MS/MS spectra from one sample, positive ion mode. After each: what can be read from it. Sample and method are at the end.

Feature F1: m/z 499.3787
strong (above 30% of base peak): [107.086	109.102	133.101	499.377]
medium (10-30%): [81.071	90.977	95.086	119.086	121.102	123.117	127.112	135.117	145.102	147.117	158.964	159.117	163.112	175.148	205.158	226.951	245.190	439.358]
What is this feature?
Ion formula C32H51O4+; adduct and structure open. Class: Prenol lipids. Observed at 407 s.
Peaks: 81.071 = C6H9+; 95.086 = C7H11+; 107.086 = C8H11+; 109.102 = C8H13+; 119.086 = C9H11+; 121.102 = C9H13+; 123.117 = C9H15+; 127.112 = C8H15O+; 133.101 = C10H13+; 135.117 = C10H15+; 145.102 = C11H13+; 147.117 = C11H15+; 159.117 = C12H15+; 163.112 = C11H15O+; 175.148 = C13H19+; 205.158 = C14H21O+; 245.190 = C17H25O+; 439.358 = C30H47O2+ (C2H4O2 lost); 499.377 = C32H51O4+ (precursor)

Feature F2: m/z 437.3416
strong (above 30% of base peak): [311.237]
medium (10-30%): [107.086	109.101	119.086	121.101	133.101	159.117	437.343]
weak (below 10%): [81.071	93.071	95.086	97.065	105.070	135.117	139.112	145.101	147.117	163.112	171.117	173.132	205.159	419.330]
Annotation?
Ion formula C30H45O2+; adduct and structure open. Observed at 438 s.
Peaks: 81.071 = C6H9+; 93.071 = C7H9+; 95.086 = C7H11+; 97.065 = C6H9O+; 105.070 = C8H9+; 107.086 = C8H11+; 109.101 = C8H13+; 119.086 = C9H11+; 121.101 = C9H13+; 133.101 = C10H13+; 135.117 = C10H15+; 139.112 = C9H15O+; 145.101 = C11H13+; 147.117 = C11H15+; 159.117 = C12H15+; 163.112 = C11H15O+; 171.117 = C13H15+; 173.132 = C13H17+; 205.159 = C14H21O+; 311.237 = C22H31O+ (C8H14O lost); 437.343 = C30H45O2+ (precursor)

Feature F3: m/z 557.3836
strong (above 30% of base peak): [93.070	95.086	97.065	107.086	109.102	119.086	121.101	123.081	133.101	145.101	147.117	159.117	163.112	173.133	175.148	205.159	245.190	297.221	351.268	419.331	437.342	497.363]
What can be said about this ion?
Ion C34H53O6+, likely [M+H]+ of C34H52O6; structure open. Observed at 419 s.
Peaks: 93.070 = C7H9+; 95.086 = C7H11+; 97.065 = C6H9O+; 107.086 = C8H11+; 109.102 = C8H13+; 119.086 = C9H11+; 121.101 = C9H13+; 123.081 = C8H11O+; 133.101 = C10H13+; 145.101 = C11H13+; 147.117 = C11H15+; 159.117 = C12H15+; 163.112 = C11H15O+; 173.133 = C13H17+; 175.148 = C13H19+; 205.159 = C14H21O+; 245.190 = C17H25O+; 297.221 = C21H29O+; 351.268 = C25H35O+; 419.331 = C30H43O+ (C4H10O5 lost); 437.342 = C30H45O2+ (C4H8O4 lost); 497.363 = C32H49O4+ (C2H4O2 lost)

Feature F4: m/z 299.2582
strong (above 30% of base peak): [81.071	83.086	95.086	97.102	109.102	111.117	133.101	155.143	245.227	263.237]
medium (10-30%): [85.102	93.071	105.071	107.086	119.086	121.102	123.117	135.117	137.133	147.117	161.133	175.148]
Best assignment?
Ion formula C18H35O3+; adduct and structure open. Observed at 451 s.
Peaks: 81.071 = C6H9+; 83.086 = C6H11+; 85.102 = C6H13+; 93.071 = C7H9+; 95.086 = C7H11+; 97.102 = C7H13+; 105.071 = C8H9+ (C10H26O3 lost); 107.086 = C8H11+ (C10H24O3 lost); 109.102 = C8H13+ (C10H22O3 lost); 111.117 = C8H15+ (C10H20O3 lost); 119.086 = C9H11+ (C9H24O3 lost); 121.102 = C9H13+ (C9H22O3 lost); 123.117 = C9H15+ (C9H20O3 lost); 133.101 = C10H13+ (C8H22O3 lost); 135.117 = C10H15+ (C8H20O3 lost); 137.133 = C10H17+ (C8H18O3 lost); 147.117 = C11H15+ (C7H20O3 lost); 155.143 = C10H19O+ (C8H16O2 lost); 161.133 = C12H17+ (C6H18O3 lost); 245.227 = C18H29+ (3 H2O lost); 263.237 = C18H31O+ (2 H2O lost)

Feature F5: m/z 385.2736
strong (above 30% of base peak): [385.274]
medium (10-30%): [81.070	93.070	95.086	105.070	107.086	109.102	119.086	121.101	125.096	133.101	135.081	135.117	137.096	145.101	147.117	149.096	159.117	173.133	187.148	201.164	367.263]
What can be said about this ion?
Ion formula C25H37O3+; adduct and structure open. Class: Prenol lipids. Observed at 408 s.
Peaks: 81.070 = C6H9+; 93.070 = C7H9+; 95.086 = C7H11+; 105.070 = C8H9+; 107.086 = C8H11+; 109.102 = C8H13+; 119.086 = C9H11+; 121.101 = C9H13+; 125.096 = C8H13O+; 133.101 = C10H13+; 135.081 = C9H11O+; 135.117 = C10H15+; 137.096 = C9H13O+; 145.101 = C11H13+; 147.117 = C11H15+; 149.096 = C10H13O+; 159.117 = C12H15+; 173.133 = C13H17+; 187.148 = C14H19+ (C11H18O3 lost); 201.164 = C15H21+ (C10H16O3 lost); 367.263 = C25H35O2+ (H2O lost); 385.274 = C25H37O3+ (precursor)

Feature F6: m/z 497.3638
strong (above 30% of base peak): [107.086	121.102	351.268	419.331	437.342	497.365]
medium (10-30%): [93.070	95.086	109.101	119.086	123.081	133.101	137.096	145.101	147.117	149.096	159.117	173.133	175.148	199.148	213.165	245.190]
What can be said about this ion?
Ion formula C32H49O4+; adduct and structure open. Co-elutes with F3, which gives this ion as a fragment: possibly formed in the source. Observed at 418 s.
Peaks: 93.070 = C7H9+; 95.086 = C7H11+; 107.086 = C8H11+; 109.101 = C8H13+; 119.086 = C9H11+; 121.102 = C9H13+; 123.081 = C8H11O+; 133.101 = C10H13+; 137.096 = C9H13O+; 145.101 = C11H13+; 147.117 = C11H15+; 149.096 = C10H13O+; 159.117 = C12H15+; 173.133 = C13H17+; 175.148 = C13H19+; 199.148 = C15H19+; 213.165 = C16H21+; 245.190 = C17H25O+; 351.268 = C25H35O+ (C7H14O3 lost); 419.331 = C30H43O+ (C2H6O3 lost); 437.342 = C30H45O2+ (C2H4O2 lost); 497.365 = C32H49O4+ (precursor)

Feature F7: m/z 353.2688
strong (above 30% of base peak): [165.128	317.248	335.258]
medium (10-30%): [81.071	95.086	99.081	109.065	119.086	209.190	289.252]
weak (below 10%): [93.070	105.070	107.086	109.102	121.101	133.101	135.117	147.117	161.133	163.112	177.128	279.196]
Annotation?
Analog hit: FA 18:2;O | [M+H]+ | delta +56.0262 | +C3H4O. Likely C21H36O4, observed as [M+H]+. Treat the relationship as a lead only. Observed at 403 s.
Peaks: 81.071 = C6H9+; 93.070 = C7H9+; 95.086 = C7H11+; 99.081 = C6H11O+; 105.070 = C8H9+; 107.086 = C8H11+; 109.102 = C8H13+; 119.086 = C9H11+; 121.101 = C9H13+; 133.101 = C10H13+; 135.117 = C10H15+; 147.117 = C11H15+; 161.133 = C12H17+ (C9H20O4 lost); 163.112 = C11H15O+ (C10H22O3 lost); 165.128 = C11H17O+ (C10H20O3 lost); 177.128 = C12H17O+ (C9H20O3 lost); 279.196 = C17H27O3+ (C4H10O lost); 289.252 = C20H33O+ (CH2O2 + H2O lost); 317.248 = C21H33O2+ (2 H2O lost); 335.258 = C21H35O3+ (H2O lost)

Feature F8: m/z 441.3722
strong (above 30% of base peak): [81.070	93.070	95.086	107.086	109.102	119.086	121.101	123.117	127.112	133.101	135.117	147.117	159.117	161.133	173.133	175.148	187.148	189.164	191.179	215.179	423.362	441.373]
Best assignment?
Ion formula C30H49O2+; adduct and structure open. Observed at 393 s.
Peaks: 81.070 = C6H9+; 93.070 = C7H9+; 95.086 = C7H11+; 107.086 = C8H11+; 109.102 = C8H13+; 119.086 = C9H11+; 121.101 = C9H13+; 123.117 = C9H15+; 127.112 = C8H15O+; 133.101 = C10H13+; 135.117 = C10H15+; 147.117 = C11H15+; 159.117 = C12H15+; 161.133 = C12H17+; 173.133 = C13H17+; 175.148 = C13H19+; 187.148 = C14H19+; 189.164 = C14H21+; 191.179 = C14H23+; 215.179 = C16H23+; 423.362 = C30H47O+ (H2O lost); 441.373 = C30H49O2+ (precursor)

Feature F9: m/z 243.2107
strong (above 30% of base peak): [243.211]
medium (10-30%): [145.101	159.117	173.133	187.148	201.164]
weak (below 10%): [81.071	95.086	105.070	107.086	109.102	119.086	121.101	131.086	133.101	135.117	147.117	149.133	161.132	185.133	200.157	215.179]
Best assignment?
Ion formula C18H27+; adduct and structure open. Observed at 401 s.
Peaks: 81.071 = C6H9+ (C12H18 lost); 95.086 = C7H11+ (C11H16 lost); 105.070 = C8H9+ (C10H18 lost); 107.086 = C8H11+ (C10H16 lost); 109.102 = C8H13+ (C10H14 lost); 119.086 = C9H11+ (C9H16 lost); 121.101 = C9H13+ (C9H14 lost); 131.086 = C10H11+ (C8H16 lost); 133.101 = C10H13+ (C8H14 lost); 135.117 = C10H15+ (C8H12 lost); 145.101 = C11H13+ (C7H14 lost); 147.117 = C11H15+ (C7H12 lost); 149.133 = C11H17+ (C7H10 lost); 159.117 = C12H15+ (C6H12 lost); 161.132 = C12H17+ (C6H10 lost); 173.133 = C13H17+ (C5H10 lost); 185.133 = C14H17+ (C4H10 lost); 187.148 = C14H19+ (C4H8 lost); 201.164 = C15H21+ (C3H6 lost); 215.179 = C16H23+ (C2H4 lost); 243.211 = C18H27+ (precursor)

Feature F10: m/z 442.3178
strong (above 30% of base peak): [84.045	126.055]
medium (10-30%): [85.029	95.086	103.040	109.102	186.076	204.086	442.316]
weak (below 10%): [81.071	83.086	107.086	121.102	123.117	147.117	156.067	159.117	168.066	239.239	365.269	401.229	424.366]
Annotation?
Ion formula C24H44NO6+; adduct and structure open. Observed at 395 s.
Possible structures (probability): CCCCCCCCCCCCCCCC(=O)N(C(C)=O)C1C(O)OC(CO)C(O)C1O as [M+H-H2O]+ (in silico) 0.10; CCCCCCCCCCCCCCCC(=O)OCC(O)COC(=O)C1CCC(=O)N1 as [M+H]+ 0.03; something else 0.87
Peaks: 81.071 = C6H9+; 84.045 = C4H6NO+; 85.029 = C4H5O2+; 95.086 = C7H11+; 103.040 = C4H7O3+; 107.086 = C8H11+; 109.102 = C8H13+; 123.117 = C9H15+; 126.055 = C6H8NO2+; 168.066 = C8H10NO3+; 186.076 = C8H12NO4+; 204.086 = C8H14NO5+; 365.269 = C22H37O4+ (C2H7NO2 lost); 442.316 = C24H44NO6+ (precursor)

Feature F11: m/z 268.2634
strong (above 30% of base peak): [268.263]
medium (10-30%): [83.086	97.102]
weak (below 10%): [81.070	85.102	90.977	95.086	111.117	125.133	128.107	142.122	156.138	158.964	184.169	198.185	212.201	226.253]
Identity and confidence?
Ion C17H34NO+, likely [M+H]+ of C17H33NO; structure open. Observed at 458 s.
Possible structures for C17H33NO [M+H]+ (probability): N-[(E)-pentadec-2-enyl]acetamide, CCCCCCCCCCCCC=CCNC(C)=O 0.30; something else 0.70
Peaks: 81.070 = C6H9+ (C11H25NO lost); 83.086 = C6H11+ (C11H23NO lost); 85.102 = C6H13+ (C11H21NO lost); 95.086 = C7H11+ (C10H23NO lost); 97.102 = C7H13+ (C10H21NO lost); 111.117 = C8H15+ (C9H19NO lost); 125.133 = C9H17+ (C8H17NO lost); 128.107 = C7H14NO+ (C10H20 lost); 142.122 = C8H16NO+ (C9H18 lost); 156.138 = C9H18NO+ (C8H16 lost); 198.185 = C12H24NO+ (C5H10 lost); 212.201 = C13H26NO+ (C4H8 lost); 226.253 = C15H32N+ (C2H2O lost); 268.263 = C17H34NO+ (precursor)

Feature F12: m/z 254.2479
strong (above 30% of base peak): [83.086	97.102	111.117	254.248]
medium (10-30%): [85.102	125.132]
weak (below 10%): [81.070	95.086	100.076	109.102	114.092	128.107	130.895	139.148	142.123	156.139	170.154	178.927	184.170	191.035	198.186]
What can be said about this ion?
Ion formula C16H32NO+; adduct and structure open. Observed at 458 s.
Peaks: 81.070 = C6H9+ (C10H23NO lost); 83.086 = C6H11+ (C10H21NO lost); 85.102 = C6H13+ (C10H19NO lost); 95.086 = C7H11+ (C9H21NO lost); 97.102 = C7H13+ (C9H19NO lost); 100.076 = C5H10NO+ (C11H22 lost); 111.117 = C8H15+ (C8H17NO lost); 114.092 = C6H12NO+ (C10H20 lost); 125.132 = C9H17+ (C7H15NO lost); 128.107 = C7H14NO+ (C9H18 lost); 142.123 = C8H16NO+ (C8H16 lost); 156.139 = C9H18NO+ (C7H14 lost); 170.154 = C10H20NO+ (C6H12 lost); 184.170 = C11H22NO+ (C5H10 lost); 198.186 = C12H24NO+ (C4H8 lost); 254.248 = C16H32NO+ (precursor)

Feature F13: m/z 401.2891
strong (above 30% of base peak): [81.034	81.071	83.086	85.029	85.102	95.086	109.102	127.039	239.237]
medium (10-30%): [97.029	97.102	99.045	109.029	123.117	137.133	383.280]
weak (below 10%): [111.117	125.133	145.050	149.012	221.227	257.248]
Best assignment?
Ion formula C22H41O6+; adduct and structure open. Observed at 395 s.
Peaks: 81.034 = C5H5O+; 81.071 = C6H9+; 83.086 = C6H11+; 85.029 = C4H5O2+; 85.102 = C6H13+; 95.086 = C7H11+; 97.029 = C5H5O2+; 97.102 = C7H13+; 99.045 = C5H7O2+; 109.029 = C6H5O2+; 109.102 = C8H13+; 111.117 = C8H15+; 123.117 = C9H15+; 125.133 = C9H17+; 127.039 = C6H7O3+; 137.133 = C10H17+; 145.050 = C6H9O4+; 221.227 = C16H29+ (C6H12O6 lost); 239.237 = C16H31O+ (C6H10O5 lost); 257.248 = C16H33O2+ (C6H8O4 lost); 383.280 = C22H39O5+ (H2O lost)

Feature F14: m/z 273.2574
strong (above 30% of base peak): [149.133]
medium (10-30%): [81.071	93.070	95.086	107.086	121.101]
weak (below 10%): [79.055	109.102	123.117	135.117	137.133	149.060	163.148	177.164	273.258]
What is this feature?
Ion formula C20H33+; adduct and structure open. Observed at 385 s.
Peaks: 81.071 = C6H9+ (C14H24 lost); 93.070 = C7H9+ (C13H24 lost); 95.086 = C7H11+ (C13H22 lost); 107.086 = C8H11+ (C12H22 lost); 121.101 = C9H13+ (C11H20 lost); 123.117 = C9H15+ (C11H18 lost); 135.117 = C10H15+ (C10H18 lost); 137.133 = C10H17+ (C10H16 lost); 149.133 = C11H17+ (C9H16 lost); 163.148 = C12H19+ (C8H14 lost); 273.258 = C20H33+ (precursor)

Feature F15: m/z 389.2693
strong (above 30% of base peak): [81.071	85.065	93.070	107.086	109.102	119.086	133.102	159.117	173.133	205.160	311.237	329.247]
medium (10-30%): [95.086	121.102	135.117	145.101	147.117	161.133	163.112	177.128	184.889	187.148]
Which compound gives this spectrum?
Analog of Pregnenolone acetate (CC(=O)OC1CCC2(C)C(=CCC3C2CCC2(C)C(C(C)=O)CCC32)C1); mass difference +30.0106, +CH2O. So [M+H]+ of C24H36O4. The link is tentative. Observed at 417 s.
Peaks: 81.071 = C6H9+; 85.065 = C5H9O+; 93.070 = C7H9+; 95.086 = C7H11+; 107.086 = C8H11+; 109.102 = C8H13+; 119.086 = C9H11+; 121.102 = C9H13+; 133.102 = C10H13+; 135.117 = C10H15+; 145.101 = C11H13+; 147.117 = C11H15+; 159.117 = C12H15+; 161.133 = C12H17+; 163.112 = C11H15O+; 173.133 = C13H17+; 177.128 = C12H17O+; 187.148 = C14H19+; 205.160 = C14H21O+ (C10H16O3 lost); 311.237 = C22H31O+ (C2H6O3 lost); 329.247 = C22H33O2+ (C2H4O2 lost)

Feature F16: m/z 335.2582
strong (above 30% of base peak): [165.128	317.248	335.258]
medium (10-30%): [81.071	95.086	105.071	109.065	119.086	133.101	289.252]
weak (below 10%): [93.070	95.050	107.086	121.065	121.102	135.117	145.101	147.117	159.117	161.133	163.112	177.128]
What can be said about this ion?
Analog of 8-[3-oxo-2-[(E)-pent-2-enyl]cyclopenten-1-yl]octanoic acid (CCC=CCC1=C(CCCCCCCC(=O)O)CCC1=O); mass difference +42.0470, +C3H6. Likely C21H34O3, observed as [M+H]+. Treat the relationship as a lead only. Observed at 403 s.
Peaks: 81.071 = C6H9+; 93.070 = C7H9+; 95.050 = C6H7O+; 95.086 = C7H11+; 105.071 = C8H9+; 107.086 = C8H11+; 109.065 = C7H9O+; 119.086 = C9H11+; 121.065 = C8H9O+; 121.102 = C9H13+; 133.101 = C10H13+; 135.117 = C10H15+; 145.101 = C11H13+ (C10H22O3 lost); 147.117 = C11H15+ (C10H20O3 lost); 159.117 = C12H15+ (C9H20O3 lost); 161.133 = C12H17+ (C9H18O3 lost); 163.112 = C11H15O+ (C10H20O2 lost); 165.128 = C11H17O+ (C10H18O2 lost); 177.128 = C12H17O+ (C9H18O2 lost); 317.248 = C21H33O2+ (H2O lost); 335.258 = C21H35O3+ (precursor)

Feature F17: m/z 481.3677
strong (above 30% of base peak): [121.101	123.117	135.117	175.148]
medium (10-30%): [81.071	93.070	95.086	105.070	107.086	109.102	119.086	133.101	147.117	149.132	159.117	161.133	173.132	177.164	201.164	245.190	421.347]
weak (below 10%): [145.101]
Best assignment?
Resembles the [M+H-H2O]+ spectrum of methyl betulonate (C=C(C)C1CCC2(C(=O)OC)CCC3(C)C(CCC4C5(C)CCC(=O)C(C)(C)C5CCC43C)C12, m/z 451.3571); the precursor differs by +CH2O. That gives C32H49O3+. Treat the relationship as a lead only. Observed at 440 s.
Peaks: 81.071 = C6H9+; 93.070 = C7H9+; 95.086 = C7H11+; 105.070 = C8H9+; 107.086 = C8H11+; 109.102 = C8H13+; 119.086 = C9H11+; 121.101 = C9H13+; 123.117 = C9H15+; 133.101 = C10H13+; 135.117 = C10H15+; 145.101 = C11H13+; 147.117 = C11H15+; 149.132 = C11H17+; 159.117 = C12H15+; 161.133 = C12H17+; 173.132 = C13H17+; 175.148 = C13H19+; 177.164 = C13H21+; 201.164 = C15H21+; 245.190 = C17H25O+; 421.347 = C30H45O+ (C2H4O2 lost)

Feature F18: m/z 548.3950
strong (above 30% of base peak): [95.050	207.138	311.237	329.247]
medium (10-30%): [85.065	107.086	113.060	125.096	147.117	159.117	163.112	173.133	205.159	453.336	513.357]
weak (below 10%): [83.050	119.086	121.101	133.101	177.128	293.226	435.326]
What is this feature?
Ion C32H54NO6+, likely [M+NH4]+ of C32H50O6; structure open. Observed at 412 s.
Peaks: 83.050 = C5H7O+; 85.065 = C5H9O+; 95.050 = C6H7O+; 107.086 = C8H11+; 113.060 = C6H9O2+; 119.086 = C9H11+; 121.101 = C9H13+; 125.096 = C8H13O+; 133.101 = C10H13+; 147.117 = C11H15+; 159.117 = C12H15+; 163.112 = C11H15O+; 173.133 = C13H17+; 177.128 = C12H17O+; 205.159 = C14H21O+; 207.138 = C13H19O2+; 293.226 = C22H29+; 311.237 = C22H31O+; 329.247 = C22H33O2+; 435.326 = C30H43O2+ (C2H11NO4 lost); 453.336 = C30H45O3+ (C2H9NO3 lost); 513.357 = C32H49O5+ (H2O + NH3 lost)

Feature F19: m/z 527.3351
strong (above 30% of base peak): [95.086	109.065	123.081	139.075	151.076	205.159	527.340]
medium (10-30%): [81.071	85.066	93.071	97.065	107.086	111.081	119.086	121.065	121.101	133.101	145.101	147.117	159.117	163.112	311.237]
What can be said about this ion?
Ion formula C32H47O6+; adduct and structure open. Observed at 393 s.
Peaks: 81.071 = C6H9+; 85.066 = C5H9O+; 93.071 = C7H9+; 95.086 = C7H11+; 97.065 = C6H9O+; 107.086 = C8H11+; 109.065 = C7H9O+; 111.081 = C7H11O+; 119.086 = C9H11+; 121.065 = C8H9O+; 121.101 = C9H13+; 123.081 = C8H11O+; 133.101 = C10H13+; 139.075 = C8H11O2+; 145.101 = C11H13+; 147.117 = C11H15+; 151.076 = C9H11O2+; 159.117 = C12H15+; 163.112 = C11H15O+; 205.159 = C14H21O+; 311.237 = C22H31O+; 527.340 = C32H47O6+ (precursor)

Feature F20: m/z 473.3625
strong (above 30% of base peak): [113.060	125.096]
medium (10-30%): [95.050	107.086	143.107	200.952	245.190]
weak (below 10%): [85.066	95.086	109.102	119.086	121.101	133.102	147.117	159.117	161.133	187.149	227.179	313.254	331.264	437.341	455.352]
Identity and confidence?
Ion formula C30H49O4+; adduct and structure open. Observed at 441 s.
Peaks: 85.066 = C5H9O+; 95.050 = C6H7O+; 95.086 = C7H11+; 107.086 = C8H11+; 109.102 = C8H13+; 113.060 = C6H9O2+; 119.086 = C9H11+; 121.101 = C9H13+; 125.096 = C8H13O+; 133.102 = C10H13+; 143.107 = C8H15O2+; 147.117 = C11H15+; 159.117 = C12H15+; 161.133 = C12H17+; 187.149 = C14H19+; 227.179 = C17H23+; 245.190 = C17H25O+; 313.254 = C22H33O+ (C8H16O3 lost); 331.264 = C22H35O2+ (C8H14O2 lost); 437.341 = C30H45O2+ (2 H2O lost); 455.352 = C30H47O3+ (H2O lost)

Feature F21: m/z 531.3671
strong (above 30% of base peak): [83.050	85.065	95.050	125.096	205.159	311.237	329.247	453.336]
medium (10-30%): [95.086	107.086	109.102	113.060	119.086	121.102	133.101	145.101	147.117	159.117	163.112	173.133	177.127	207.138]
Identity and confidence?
Best ion formula, uncertain: C32H51O6+. Observed at 388 s.
Peaks: 83.050 = C5H7O+; 85.065 = C5H9O+; 95.050 = C6H7O+; 95.086 = C7H11+; 107.086 = C8H11+; 109.102 = C8H13+; 113.060 = C6H9O2+; 119.086 = C9H11+; 121.102 = C9H13+; 125.096 = C8H13O+; 133.101 = C10H13+; 145.101 = C11H13+; 147.117 = C11H15+; 159.117 = C12H15+; 163.112 = C11H15O+; 173.133 = C13H17+; 177.127 = C12H17O+; 205.159 = C14H21O+; 207.138 = C13H19O2+; 311.237 = C22H31O+; 329.247 = C22H33O2+; 453.336 = C30H45O3+ (C2H6O3 lost)

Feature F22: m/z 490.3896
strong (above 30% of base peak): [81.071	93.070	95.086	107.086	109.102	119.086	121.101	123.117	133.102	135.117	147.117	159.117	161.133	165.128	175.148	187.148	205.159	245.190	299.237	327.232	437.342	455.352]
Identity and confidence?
Best ion formula, uncertain: C30H52NO4+. Observed at 446 s.
Peaks: 81.071 = C6H9+; 93.070 = C7H9+; 95.086 = C7H11+; 107.086 = C8H11+; 109.102 = C8H13+; 119.086 = C9H11+; 121.101 = C9H13+; 123.117 = C9H15+; 133.102 = C10H13+; 135.117 = C10H15+; 147.117 = C11H15+; 159.117 = C12H15+; 161.133 = C12H17+; 165.128 = C11H17O+; 175.148 = C13H19+; 187.148 = C14H19+; 205.159 = C14H21O+; 245.190 = C17H25O+; 299.237 = C21H31O+ (C9H21NO3 lost); 437.342 = C30H45O2+ (2 H2O + NH3 lost); 455.352 = C30H47O3+ (H2O + NH3 lost)

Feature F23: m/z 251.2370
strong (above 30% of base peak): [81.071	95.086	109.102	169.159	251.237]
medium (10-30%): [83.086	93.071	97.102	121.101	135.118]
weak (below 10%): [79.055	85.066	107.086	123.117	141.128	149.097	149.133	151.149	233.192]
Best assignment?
Ion formula C17H31O+; adduct and structure open. Observed at 415 s.
Peaks: 79.055 = C6H7+ (C11H24O lost); 81.071 = C6H9+ (C11H22O lost); 83.086 = C6H11+ (C11H20O lost); 85.066 = C5H9O+ (C12H22 lost); 93.071 = C7H9+ (C10H22O lost); 95.086 = C7H11+ (C10H20O lost); 97.102 = C7H13+ (C10H18O lost); 107.086 = C8H11+ (C9H20O lost); 109.102 = C8H13+ (C9H18O lost); 121.101 = C9H13+ (C8H18O lost); 123.117 = C9H15+ (C8H16O lost); 135.118 = C10H15+ (C7H16O lost); 141.128 = C9H17O+ (C8H14 lost); 149.133 = C11H17+ (C6H14O lost); 151.149 = C11H19+ (C6H12O lost); 169.159 = C11H21O+ (C6H10 lost); 251.237 = C17H31O+ (precursor)

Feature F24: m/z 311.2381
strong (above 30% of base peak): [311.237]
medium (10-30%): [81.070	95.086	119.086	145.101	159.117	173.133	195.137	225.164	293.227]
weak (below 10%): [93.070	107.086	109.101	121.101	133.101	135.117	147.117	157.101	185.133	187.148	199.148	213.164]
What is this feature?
Ion formula C22H31O+; adduct and structure open. Possibly an in-source product of F18. Observed at 409 s.
Peaks: 81.070 = C6H9+; 93.070 = C7H9+; 95.086 = C7H11+; 107.086 = C8H11+; 109.101 = C8H13+; 119.086 = C9H11+ (C13H20O lost); 121.101 = C9H13+ (C13H18O lost); 133.101 = C10H13+ (C12H18O lost); 135.117 = C10H15+ (C12H16O lost); 145.101 = C11H13+ (C11H18O lost); 147.117 = C11H15+ (C11H16O lost); 157.101 = C12H13+ (C10H18O lost); 159.117 = C12H15+ (C10H16O lost); 173.133 = C13H17+ (C9H14O lost); 185.133 = C14H17+ (C8H14O lost); 187.148 = C14H19+ (C8H12O lost); 199.148 = C15H19+ (C7H12O lost); 213.164 = C16H21+ (C6H10O lost); 225.164 = C17H21+ (C5H10O lost); 293.227 = C22H29+ (H2O lost); 311.237 = C22H31O+ (precursor)

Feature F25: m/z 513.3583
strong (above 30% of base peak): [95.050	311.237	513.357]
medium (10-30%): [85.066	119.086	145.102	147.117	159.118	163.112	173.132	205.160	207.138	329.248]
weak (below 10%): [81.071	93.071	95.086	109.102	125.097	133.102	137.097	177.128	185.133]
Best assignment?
Ion formula C32H49O5+; adduct and structure open. Observed at 415 s.
Peaks: 81.071 = C6H9+; 85.066 = C5H9O+; 93.071 = C7H9+; 95.050 = C6H7O+; 95.086 = C7H11+; 109.102 = C8H13+; 119.086 = C9H11+; 125.097 = C8H13O+; 133.102 = C10H13+; 137.097 = C9H13O+; 145.102 = C11H13+; 147.117 = C11H15+; 159.118 = C12H15+; 163.112 = C11H15O+; 173.132 = C13H17+; 177.128 = C12H17O+; 185.133 = C14H17+; 207.138 = C13H19O2+; 311.237 = C22H31O+; 329.248 = C22H33O2+ (C10H16O3 lost); 513.357 = C32H49O5+ (precursor)

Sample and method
Organism: Stachytarpheta cayennensis
MS platform: Q Exactive
Sample: method: C18 reverse phase, positive mode, Q Exactive; extract: methanol-water (4:1); latitude and longitude as deposited: 21.64 N, 158.07 W; material: plant
Study: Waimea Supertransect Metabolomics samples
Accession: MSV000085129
